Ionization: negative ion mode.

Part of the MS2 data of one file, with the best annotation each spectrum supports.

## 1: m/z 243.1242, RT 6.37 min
199.1344 [100](C11H19O3- loss of CO2) 243.1241 [77](precursor) 163.0768 [69](C10H11O2- loss of C2H8O3) 79.9579 [29] 148.0534 [12](C9H8O2-•) 225.1135 [7](C12H17O4- loss of H2O) 143.0715 [6](C7H11O3-)
Interpretation: Ion C12H19O5-, likely [M-H]- of C12H20O5; structure open.

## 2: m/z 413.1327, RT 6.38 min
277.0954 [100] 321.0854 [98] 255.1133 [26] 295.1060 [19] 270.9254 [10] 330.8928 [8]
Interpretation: Not annotated.

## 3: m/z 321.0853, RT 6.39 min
277.0954 [100](C15H14N2NaO2- loss of CO2) 295.1061 [16] 262.0726 [14](C14H11N2NaO2-•) 321.0854 [11](precursor) 254.1055 [11](C15H14N2O2-•)
Interpretation: Ion C16H14N2NaO4-, likely [M+Na-2H]- of C16H16N2O4; structure open. This ion alone may not settle the call.
